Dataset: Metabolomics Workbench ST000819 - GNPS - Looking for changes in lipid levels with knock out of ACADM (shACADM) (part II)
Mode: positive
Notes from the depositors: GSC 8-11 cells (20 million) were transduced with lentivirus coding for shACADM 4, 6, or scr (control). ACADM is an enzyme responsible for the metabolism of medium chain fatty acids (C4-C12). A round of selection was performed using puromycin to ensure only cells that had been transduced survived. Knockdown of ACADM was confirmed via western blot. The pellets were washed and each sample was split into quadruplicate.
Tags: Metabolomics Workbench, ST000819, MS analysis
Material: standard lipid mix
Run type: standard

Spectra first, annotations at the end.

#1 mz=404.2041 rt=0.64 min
(105.071 384) (121.065 287) [C8H9O+] (129.055 42) [C6H9O3+] (147.065 64) [C6H11O4+] (267.121 173) [C14H19O5+] (387.179 999) [C22H27O6+ (NH3 lost)] (404.206 293) [precursor]
#2 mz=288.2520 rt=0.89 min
(69.072 25) (73.030 22) (81.072 18) (83.087 19) (88.078 42) (88.116 23) (95.086 41) (97.104 27) (106.087 72) (109.101 38) [C8H13+] (116.070 66) (119.085 42) [C9H11+] (121.101 20) [C9H13+] (133.100 39) [C10H13+] (135.114 28) (141.089 19) (147.115 31) [C11H15+] (151.111 22) [C10H15O+] (151.152 18) (161.128 27) (179.146 35) (217.194 117) [C16H25+ (H9NO3 lost)] (225.183 21) [C14H25O2+ (C2H9NO lost)] (225.220 21) [C15H29O+ (CH5NO2 lost)] (227.203 65) (235.204 151) [C16H27O+ (2 H2O + NH3 lost)] (253.142 35) (253.180 27) (253.216 280) [C16H29O2+ (H2O + NH3 lost)] (270.247 19) (271.124 21) (271.157 18) (271.190 57) (271.225 310) [C16H31O3+ (NH3 lost)] (271.262 40) (288.251 999) [precursor]
#3 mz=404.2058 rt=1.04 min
(105.070 302) [C8H9+] (121.065 216) [C8H9O+] (267.119 120) (369.223 75) (369.300 67) (387.179 999) [C22H27O6+ (NH3 lost)] (404.205 331) [precursor]
#4 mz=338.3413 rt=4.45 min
(55.058 16) (57.073 23) (69.072 31) (71.088 15) (81.072 17) (83.087 35) (93.071 11) (95.086 20) [C7H11+] (97.065 11) [C6H9O+] (97.102 32) (100.077 11) (107.087 11) (109.102 18) (111.081 13) (111.117 16) [C8H15+] (114.091 15) [C6H12NO+] (121.102 25) (123.117 13) [C9H15+] (125.096 13) [C8H13O+] (128.107 15) [C7H14NO+] (135.117 34) [C10H15+] (139.112 13) [C9H15O+] (142.122 11) [C8H16NO+] (149.132 30) [C11H17+] (156.137 11) [C9H18NO+] (163.148 17) [C12H19+] (177.163 13) [C13H21+] (198.183 11) [C12H24NO+] (226.216 11) [C14H28NO+] (240.231 13) [C15H30NO+ (C7H14 lost)] (254.246 10) [C16H32NO+ (C6H12 lost)] (268.262 13) [C17H34NO+ (C5H10 lost)] (282.278 12) [C18H36NO+ (C4H8 lost)] (303.304 126) [C22H39+ (H2O + NH3 lost)] (321.315 209) [C22H41O+ (NH3 lost)] (338.341 999) [precursor]
#5 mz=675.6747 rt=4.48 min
(303.304 56) [C22H39+] (321.313 114) [C22H41O+] (338.342 999) [C22H44NO+] (675.674 607) [precursor]
#6 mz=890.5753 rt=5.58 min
(327.289 70) [C20H39O3+] (613.514 999) [C40H69O4+] (873.544 201) [C46H82O13P+ (NH3 lost)] (890.570 172) [precursor]
#7 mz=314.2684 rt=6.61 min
(67.055 59) [C5H7+] (79.057 47) (81.070 81) [C6H9+] (91.055 127) (92.059 46) (93.071 52) (95.084 56) [C7H11+] (119.085 43) [C9H11+] (121.105 41) (123.078 70) (123.115 44) (137.132 57) [C10H17+] (145.104 61) (149.023 95) (149.133 61) [C11H17+] (150.025 54) (153.090 78) [C9H13O2+] (159.110 57) (163.108 66) (167.104 67) (169.154 44) (195.138 58) (215.182 64) (219.209 80) [C16H27+ (C2H9NO3 lost)] (233.229 46) (243.207 207) (261.221 398) [C18H29O+ (2 H2O + NH3 lost)] (279.154 44) (279.230 999) [C18H31O2+ (H2O + NH3 lost)] (281.055 61) (297.174 71) (297.211 45) (297.240 667) [C18H33O3+ (NH3 lost)] (314.270 373) [precursor]
#8 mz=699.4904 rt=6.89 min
(579.531 177) [C35H72NaO4+] (601.511 236) [C37H70NaO4+ (H3PO4 lost)] (699.488 999) [precursor]
#9 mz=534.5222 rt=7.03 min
(252.267 72) [C17H34N+] (264.268 724) [C18H34N+] (282.278 111) [C18H36NO+] (504.511 32) [C34H66NO+ (CH2O lost)] (516.512 120) [C35H66NO+ (H2O lost)] (534.521 999) [precursor]
#10 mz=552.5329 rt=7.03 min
(252.268 189) [C17H34N+] (264.267 842) [C18H34N+] (270.279 45) [C17H36NO+] (282.278 283) [C18H36NO+] (504.512 93) [C34H66NO+ (CH4O2 lost)] (516.512 285) [C35H66NO+ (2 H2O lost)] (534.520 999) [C35H68NO2+ (H2O lost)] (552.531 287) [precursor]
#11 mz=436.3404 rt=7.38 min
(71.089 43) (88.114 52) (127.152 38) (149.023 584) [C8H5O3+] (167.029 36) (261.145 35) (263.049 26) (279.155 64) (331.937 62) (335.283 24) (349.186 30) (353.211 37) (354.372 43) (383.327 32) (391.282 518) [C24H39O4+ (C2H7N lost)] (401.309 46) (419.233 67) (419.315 491) [C26H43O4+ (NH3 lost)] (419.362 47) (436.340 999) [precursor]
#12 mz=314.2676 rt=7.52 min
(81.069 65) [C6H9+] (88.114 55) (91.056 127) (92.059 59) (93.070 67) [C7H9+] (107.085 47) [C8H11+] (109.100 44) (121.101 64) [C9H13+] (131.086 41) (135.080 79) [C9H11O+] (135.116 54) [C10H15+] (145.100 53) (149.023 92) (149.095 50) [C10H13O+] (150.025 77) (153.092 53) (183.139 41) (206.093 45) (219.211 64) [C16H27+ (C2H9NO3 lost)] (233.228 65) (243.211 147) [C18H27+ (H9NO3 lost)] (261.221 202) [C18H29O+ (2 H2O + NH3 lost)] (279.232 999) [C18H31O2+ (H2O + NH3 lost)] (297.175 48) (297.204 59) (297.241 660) [C18H33O3+ (NH3 lost)] (314.269 456) [precursor]
#13 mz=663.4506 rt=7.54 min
(383.141 16) [C22H24O4P+] (439.202 58) [C26H32O4P+] (495.265 243) [C30H40O4P+] (551.326 266) [C34H48O4P+] (607.390 383) [C38H56O4P+ (C4H8 lost)] (663.450 999) [precursor]
#14 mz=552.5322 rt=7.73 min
(264.267 887) [C18H34N+] (282.279 281) [C18H36NO+] (534.523 431) [C35H68NO2+ (H2O lost)] (552.532 999) [precursor]
#15 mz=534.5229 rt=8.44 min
(252.268 11) [C17H34N+] (264.267 129) [C18H34N+] (282.278 17) [C18H36NO+] (294.278 53) [C19H36NO+] (516.512 244) [C35H66NO+ (H2O lost)] (517.414 18) (534.523 999) [precursor]
#16 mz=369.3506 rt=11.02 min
(67.056 17) (69.072 17) (81.071 47) (83.087 20) (93.071 22) [C7H9+] (95.086 53) (105.070 27) [C8H9+] (107.086 29) [C8H11+] (109.102 52) [C8H13+] (119.085 40) [C9H11+] (121.101 39) [C9H13+] (123.117 32) [C9H15+] (133.101 46) [C10H13+] (135.116 99) [C10H15+] (147.116 147) [C11H15+] (149.132 67) [C11H17+] (159.116 19) [C12H15+] (161.132 179) [C12H17+] (163.147 29) [C12H19+] (175.147 77) [C13H19+] (189.163 43) [C14H21+] (201.163 33) [C15H21+] (203.179 43) [C15H23+] (205.194 20) [C15H25+] (215.178 60) [C16H23+] (217.194 26) [C16H25+] (219.210 29) [C16H27+] (229.194 31) [C17H25+] (233.226 39) [C17H29+] (243.210 58) [C18H27+] (247.241 23) [C18H31+] (257.226 44) [C19H29+] (259.241 48) [C19H31+] (273.257 32) [C20H33+ (C7H12 lost)] (287.273 41) [C21H35+ (C6H10 lost)] (369.350 999) [precursor]
#17 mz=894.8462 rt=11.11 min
(579.533 307) [C37H71O4+] (607.563 638) [C39H75O4+] (894.845 999) [precursor]
#18 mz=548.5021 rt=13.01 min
(107.049 134) [C7H7O+] (149.059 337) [C9H9O2+] (163.111 41) [C11H15O+] (167.070 182) [C9H11O3+] (419.350 829) [C27H47O3+] (475.413 987) [C31H55O3+ (C4H11N lost)] (531.406 71) (531.477 158) [C35H63O3+ (NH3 lost)] (548.501 999) [precursor]
#19 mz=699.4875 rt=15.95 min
(579.531 155) [C35H72NaO4+] (601.514 204) [C37H70NaO4+ (H3PO4 lost)] (699.488 999) [precursor]
#20 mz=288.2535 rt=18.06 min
(67.059 61) (69.075 59) (81.070 85) [C6H9+] (83.086 75) [C6H11+] (88.111 88) (95.085 134) [C7H11+] (97.101 79) [C7H13+] (107.085 55) [C8H11+] (109.098 68) (119.088 134) (121.100 98) [C9H13+] (133.104 91) (135.121 80) (137.131 61) [C10H17+] (147.113 158) (151.113 99) (151.146 78) (161.132 61) (175.148 77) [C13H19+] (179.144 69) (187.025 73) (191.182 56) (211.209 63) (217.194 631) [C16H25+ (H9NO3 lost)] (225.222 108) (229.214 133) [C14H29O2+ (C2H5NO lost)] (235.206 628) [C16H27O+ (2 H2O + NH3 lost)] (253.140 62) (253.178 70) (253.215 987) [C16H29O2+ (H2O + NH3 lost)] (271.137 91) (271.155 75) (271.190 168) (271.227 999) [C16H31O3+ (NH3 lost)] (271.259 170) (288.253 467) [precursor]
#21 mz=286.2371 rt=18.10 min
(59.064 59) (88.113 45) (131.087 48) (141.126 65) [C9H17O+] (155.142 47) [C10H19O+] (215.179 84) [C16H23+ (H9NO3 lost)] (223.205 55) [C15H27O+ (CH5NO2 lost)] (233.189 103) [C16H25O+ (2 H2O + NH3 lost)] (251.200 700) [C16H27O2+ (H2O + NH3 lost)] (269.210 999) [C16H29O3+ (NH3 lost)] (286.237 376) [precursor]

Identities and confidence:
1 (404.2041): Ion C22H30NO6+, likely [M+NH4]+ of C22H26O6; structure open.
Possible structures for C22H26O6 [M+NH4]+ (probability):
Cc1ccc(C2OC3COC(c4ccc(C)cc4)OC3C(C(O)CO)O2)cc1: 0.47
Cc1cccc(C2OC3COC(c4cccc(C)c4)OC3C(C(O)CO)O2)c1: 0.06
Cc1ccccc1C1OC2COC(c3ccccc3C)OC2C(C(O)CO)O1: 0.05
Cc1ccc(C2OCC(C3OC(c4ccc(C)cc4)OC3C(O)CO)O2)cc1: 0.04
something else: 0.38
2 (288.2520): Composition C16H34NO3+; not identified further.
3 (404.2058): Ion C22H30NO6+, likely [M+NH4]+ of C22H26O6; structure open.
Possible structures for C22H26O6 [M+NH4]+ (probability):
Cc1ccc(C2OC3COC(c4ccc(C)cc4)OC3C(C(O)CO)O2)cc1: 0.47
Cc1cccc(C2OC3COC(c4cccc(C)c4)OC3C(C(O)CO)O2)c1: 0.06
Cc1ccccc1C1OC2COC(c3ccccc3C)OC2C(C(O)CO)O1: 0.05
Cc1ccc(C2OCC(C3OC(c4ccc(C)cc4)OC3C(O)CO)O2)cc1: 0.04
something else: 0.38
4 (338.3413): Composition C22H44NO+; not identified further. Likely class: Fatty Acyls.
5 (675.6747): Composition C44H87N2O2+; not identified further. Likely class: Fatty Acyls.
6 (890.5753): Ion C46H85NO13P+, likely [M+NH4]+ of C46H81O13P; structure open. Likely class: Glycerophospholipids.
7 (314.2684): Ion C18H36NO3+, likely [M+NH4]+ of C18H32O3; structure open.
8 (699.4904): Ion C37H73NaO8P+, likely [M+Na]+ of C37H73O8P; structure open. Likely class: Glycerophospholipids.
9 (534.5222): Composition C35H68NO2+; not identified further. Likely class: Sphingolipids.
10 (552.5329): Cer 18:1;O2/17:0, C35H69NO3, [M+H]+; ceramide by its class-specific fragments.
11 (436.3404): Composition C26H46NO4+; not identified further. Likely class: Benzene and substituted derivatives.
Possible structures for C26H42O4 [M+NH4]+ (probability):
Diisononyl phthalate, CC(C)CCCCCCOC(=O)c1ccccc1C(=O)OCCCCCCC(C)C: 0.25
Dinonyl phthalate, CCCCCCCCCOC(=O)c1ccccc1C(=O)OCCCCCCCCC: 0.08
Octyl decyl phthalate, CCCCCCCCCCOC(=O)c1ccccc1C(=O)OCCCCCCCC: 0.07
2-(16-methylheptadecoxycarbonyl)benzoic acid, CC(C)CCCCCCCCCCCCCCCOC(=O)c1ccccc1C(=O)O: 0.06
2-(16-methylheptadecan-3-yloxycarbonyl)benzoic acid, CCC(CCCCCCCCCCCCC(C)C)OC(=O)c1ccccc1C(=O)O: 0.05
something else: 0.49
12 (314.2676): Ion C18H36NO3+, likely [M+NH4]+ of C18H32O3; structure open.
13 (663.4506): Level 2: Tris(2,4-di-tert-butylphenyl)phosphate | C42H63O4P | [M+H]+ | CC(C)(C)c1ccc(OP(=O)(Oc2ccc(C(C)(C)C)cc2C(C)(C)C)Oc2ccc(C(C)(C)C)cc2C(C)(C)C)c(C(C)(C)C)c1. Belongs to Organic acids and derivatives / Organic phosphoric acids and derivatives.
14 (552.5322): Fragments are those of a ceramide. Mass fits Cer 18:1;O2/17:0, C35H69NO3, as [M+H]+.
15 (534.5229): Head-group and chain ions give ceramide: Cer 18:1;O2/17:0, C35H69NO3, [M+H-H2O]+. Double-bond positions are not determined.
16 (369.3506): Composition C27H45+; not identified further. Likely class: Steroids and steroid derivatives.
17 (894.8462): Ion C56H112NO6+, likely [M+NH4]+ of C56H108O6; structure open. Likely class: Glycerolipids.
18 (548.5021): Composition C35H66NO3+; not identified further. Likely class: Fatty Acyls.
19 (699.4875): Ion C37H73NaO8P+, likely [M+Na]+ of C37H73O8P; structure open. Likely class: Glycerophospholipids.
20 (288.2535): Composition C16H34NO3+; not identified further.
21 (286.2371): Best ion formula, uncertain: C16H32NO3+.
